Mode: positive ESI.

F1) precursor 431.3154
S, >20%: 273.221 [C19H29O+] / 255.211 [C19H27+] / 161.133 [C12H17+] | M, 5-20%: 431.317 [C27H43O4+ (precursor)] / 173.132 [C13H17+] / 159.117 [C12H15+] / 147.117 [C11H15+] / 145.101 [C11H13+] / 121.101 [C9H13+] / 119.086 [C9H11+] / 107.086 [C8H11+] / 105.070 [C8H9+] | W, <5%: 135.117 [C10H15+] / 133.101 [C10H13+] / 109.101 [C8H13+] / 101.060 [C5H9O2+] / 95.086 [C7H11+] / 81.070 [C6H9+]
ID: Composition C27H43O4+; not identified further. Class: Steroids and steroid derivatives. Observed at 571 s.

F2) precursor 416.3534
S, >20%: 416.353 [C27H46NO2+ (precursor)] / 161.133 [C12H17+] | M, 5-20%: 398.342 [C27H44NO+ loss of H2O] / 273.221 [C19H29O+] / 255.211 [C19H27+] / 144.138 / 119.086 [C9H11+] / 91.054 [C7H7+] | W, <5%: 380.272 / 199.149 [C15H19+] / 173.133 [C13H17+] / 163.112 [C11H15O+] / 159.117 [C12H15+] / 149.132 [C11H17+] / 147.117 [C11H15+] / 145.101 [C11H13+] / 135.117 [C10H15+] / 133.101 [C10H13+] / 131.086 [C10H11+] / 126.128 [C8H16N+] / 124.112 [C8H14N+] / 121.101 [C9H13+] / 114.091 [C6H12NO+] / 109.101 [C8H13+] / 107.086 [C8H11+] / 105.070 [C8H9+] / 95.086 [C7H11+] / 93.070 [C7H9+] / 81.070 [C6H9+] / 72.081 / 70.065 [C4H8N+]
ID: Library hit: Tomatidine; C27H45NO2; [M+H]+; C1NC2(CCC1C)OC1CC3C4CCC5CC(O)CCC5(C)C4CCC3(C)C1C2C. Observed at 572 s.

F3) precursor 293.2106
S, >20%: 293.210 [C18H29O3+ (precursor)] / 275.200 [C18H27O2+ loss of H2O] / 151.112 [C10H15O+] / 147.044 [C9H7O2+] | M, 5-20%: 257.190 [C18H25O+ loss of 2 H2O] / 229.075 / 177.127 [C12H17O+] / 159.117 [C12H15+] / 149.096 [C10H13O+] / 145.101 [C11H13+] / 133.101 [C10H13+] / 131.086 [C10H11+] / 123.080 [C8H11O+] / 121.101 [C9H13+] / 119.086 [C9H11+] / 119.049 [C8H7O+] / 109.101 [C8H13+] / 107.086 [C8H11+] / 105.070 [C8H9+] / 99.080 [C6H11O+] / 95.086 [C7H11+] / 95.049 [C6H7O+] / 93.070 [C7H9+] / 91.054 [C7H7+] / 81.070 [C6H9+] / 81.034 [C5H5O+] / 79.054 [C6H7+] / 71.086 [C5H11+] | W, <5%: 247.085 / 147.117 [C11H15+] / 137.096 [C9H13O+] / 135.080 [C9H11O+] / 97.101 [C7H13+] / 97.065 [C6H9O+] / 83.086 [C6H11+] / 83.049 [C5H7O+]
ID: Composition C18H29O3+; not identified further. Observed at 567 s.

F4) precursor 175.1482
S, >20%: 175.148 [C13H19+ (precursor)] / 133.101 [C10H13+ loss of C3H6] / 119.086 [C9H11+ loss of C4H8] | M, 5-20%: 147.117 [C11H15+ loss of C2H4] / 105.070 [C8H9+ loss of C5H10] / 95.086 [C7H11+ loss of C6H8] / 81.070 [C6H9+ loss of C7H10] | W, <5%: 160.125 / 145.101 [C11H13+ loss of C2H6] / 107.086 [C8H11+ loss of C5H8] / 91.054 [C7H7+ loss of C6H12]
ID: Composition C13H19+; not identified further. Observed at 568 s.
Ranked candidates for C13H20O [M+H-H2O]+: 2,5,5-trimethyl-1,3,6,7-tetrahydronaphthalen-2-ol, CC1(O)CC=C2C(=CCCC2(C)C)C1 0.12; CC1=CC2=CC(O)CC(C)(C)C2CC1 (in silico) 0.03; none of these 0.85

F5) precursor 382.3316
S, >20%: 346.311 [C23H40NO+ loss of 2 H2O] / 119.086 [C9H11+] / 91.054 [C7H7+] | M, 5-20%: 382.331 [C23H44NO3+ (precursor)] / 254.248 [C16H32NO+] | W, <5%: 262.193 / 226.217 [C14H28NO+] / 117.070 [C9H9+]
ID: Composition C23H44NO3+; not identified further. Observed at 572 s.

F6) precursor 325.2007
S, >20%: 325.198 [C18H29O5+ (precursor)] / 307.190 [C18H27O4+ loss of H2O] / 289.179 [C18H25O3+ loss of 2 H2O] / 271.169 [C18H23O2+ loss of 3 H2O] / 261.185 [C17H25O2+ loss of CH2O2 + H2O] / 189.112 [C9H17O4+] / 159.081 [C11H11O+] / 139.075 [C8H11O2+] / 137.096 [C9H13O+] / 135.080 [C9H11O+] / 125.096 [C8H13O+] / 123.080 [C8H11O+] / 121.065 [C8H9O+] / 119.086 [C9H11+] / 109.101 [C8H13+] / 109.065 [C7H9O+] / 107.085 [C8H11+] / 107.049 [C7H7O+] / 105.070 [C8H9+] / 97.101 [C7H13+] / 95.086 [C7H11+] / 95.049 [C6H7O+] / 93.070 [C7H9+] / 91.054 [C7H7+] / 85.028 [C4H5O2+] / 83.086 [C6H11+] / 81.070 [C6H9+] / 81.034 [C5H5O+] / 79.054 [C6H7+] | M, 5-20%: 233.153 [C15H21O2+ loss of C3H8O3] / 163.075 [C10H11O2+] / 133.101 [C10H13+] / 131.086 [C10H11+] / 127.039 [C6H7O3+] / 97.065 [C6H9O+] / 97.028 [C5H5O2+]
ID: Likely formula C18H28O5 ([M+H]+, ion C18H29O5+). Observed at 571 s.

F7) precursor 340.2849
S, >20%: 340.285 [C20H38NO3+ (precursor)] / 322.274 [C20H36NO2+ loss of H2O] | M, 5-20%: 294.242 [C18H32NO2+ loss of C2H6O] / 277.216 [C18H29O2+ loss of C2H9NO] / 276.232 [C18H30NO+ loss of C2H8O2] / 228.160 [C12H22NO3+] / 182.118 [C10H16NO2+] / 165.091 [C10H13O2+] / 164.107 [C10H14NO+] / 154.123 [C9H16NO+] / 137.096 [C9H13O+] / 125.096 [C8H13O+] / 121.101 [C9H13+] / 119.086 [C9H11+] / 109.101 [C8H13+] / 107.086 [C8H11+] / 97.101 [C7H13+] / 95.086 [C7H11+] / 93.070 [C7H9+] / 91.054 [C7H7+] / 81.070 [C6H9+] / 79.054 [C6H7+] | W, <5%: 200.165 [C11H22NO2+] / 151.112 [C10H15O+] / 147.117 [C11H15+] / 147.080 [C10H11O+] / 138.128 [C9H16N+] / 136.112 [C9H14N+] / 135.117 [C10H15+] / 135.080 [C9H11O+] / 133.101 [C10H13+] / 123.080 [C8H11O+] / 105.070 [C8H9+] / 95.049 [C6H7O+] / 83.086 [C6H11+] / 83.049 [C5H7O+]
ID: Composition C20H38NO3+; not identified further. Observed at 571 s.

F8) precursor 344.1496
S, >20%: 177.055 [C10H9O3+] / 145.028 [C9H5O2+] | M, 5-20%: 151.075 [C9H11O2+] / 117.033 [C8H5O+] / 91.054 | W, <5%: 119.086
ID: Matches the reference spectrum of n-feruloyl-3-methoxytyramine. Formula C19H21NO5, ion [M+H]+, structure COc1cc(C=CC(O)=NCCc2ccc(O)c(OC)c2)ccc1O. Compound class: Phenylpropanoids and polyketides > Cinnamic acids and derivatives. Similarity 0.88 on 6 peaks. Observed at 565 s.

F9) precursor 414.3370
S, >20%: 414.337 [C27H44NO2+ (precursor)] / 161.133 [C12H17+] | M, 5-20%: 396.326 [C27H42NO+ loss of H2O] / 271.205 [C19H27O+] | W, <5%: 273.221 [C19H29O+] / 255.211 [C19H27+] / 253.195 [C19H25+] / 213.164 [C16H21+] / 161.097 [C11H13O+] / 159.117 [C12H15+] / 157.102 [C12H13+] / 149.133 [C11H17+] / 147.117 [C11H15+] / 145.101 [C11H13+] / 142.123 [C8H16NO+] / 135.117 [C10H15+] / 133.101 [C10H13+] / 126.128 [C8H16N+] / 124.112 [C8H14N+] / 123.080 [C8H11O+] / 121.101 [C9H13+] / 119.085 [C9H11+] / 114.091 [C6H12NO+] / 109.101 [C8H13+] / 107.085 [C8H11+] / 105.070 [C8H9+] / 95.085 [C7H11+] / 93.070 [C7H9+] / 81.070 [C6H9+] / 70.065 [C4H8N+]
ID: Composition C27H44NO2+; not identified further. Class: Steroids and steroid derivatives. Observed at 564 s.

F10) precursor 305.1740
S, >20%: 305.175 [C18H25O4+ (precursor)] / 287.164 [C18H23O3+ loss of H2O] / 269.153 [C18H21O2+ loss of 2 H2O] / 161.060 [C10H9O2+] / 149.060 [C9H9O2+] / 135.081 [C9H11O+] / 109.065 [C7H9O+] / 107.086 [C8H11+] / 105.070 [C8H9+] / 95.086 [C7H11+] / 93.070 [C7H9+] / 79.054 [C6H7+] | M, 5-20%: 259.170 [C17H23O2+ loss of CH2O2] / 241.159 [C17H21O+ loss of CH2O2 + H2O] / 231.138 [C15H19O2+ loss of C3H6O2] / 149.096 [C10H13O+] / 147.081 [C10H11O+] / 145.101 [C11H13+] / 136.062 / 135.117 [C10H15+] / 133.101 [C10H13+] / 133.065 [C9H9O+] / 131.086 [C10H11+] / 125.096 [C8H13O+] / 123.081 [C8H11O+] / 121.101 [C9H13+] / 121.065 [C8H9O+] / 119.086 [C9H11+] / 117.070 [C9H9+] / 109.101 [C8H13+] / 107.049 [C7H7O+] / 97.101 [C7H13+] / 95.049 [C6H7O+] / 91.054 [C7H7+] / 83.086 [C6H11+] / 81.070 [C6H9+]
ID: Composition C18H25O4+; not identified further. Observed at 573 s.

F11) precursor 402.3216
S, >20%: 154.123 [C9H16NO+] / 130.123 [C7H16NO+] | M, 5-20%: 384.311 [C22H42NO4+ loss of H2O] / 338.269 [C20H36NO3+ loss of C2H8O2] / 95.086 [C7H11+] | W, <5%: 238.180 / 113.096 [C7H13O+] / 112.112 [C7H14N+] / 71.049 [C4H7O+]
ID: Likely formula C22H43NO5 ([M+H]+, ion C22H44NO5+). Observed at 565 s.

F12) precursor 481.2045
S, >20%: 481.204 [C22H34NaO10+ (precursor)] / 289.053 [C9H14NaO9+] | M, 5-20%: 245.063 [C8H14NaO7+] / 175.148 [C13H19+] / 133.101 [C10H13+] / 119.086 [C9H11+] | W, <5%: 170.154 / 109.101 [C8H13+] / 95.086 [C7H11+]
ID: Likely formula C22H34O10 ([M+Na]+, ion C22H34NaO10+). Observed at 569 s.

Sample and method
Organism or sample type: Solanum lycopersicum
Mass spectrometer: Q Exactive
Preparation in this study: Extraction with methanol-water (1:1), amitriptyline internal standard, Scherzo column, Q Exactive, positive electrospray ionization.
Material: Seedling
Method: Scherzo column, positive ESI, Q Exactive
Extract: methanol-water (1:1)
Time: 48h
Dataset: Tomato Endophyte Positive Mode
Accession: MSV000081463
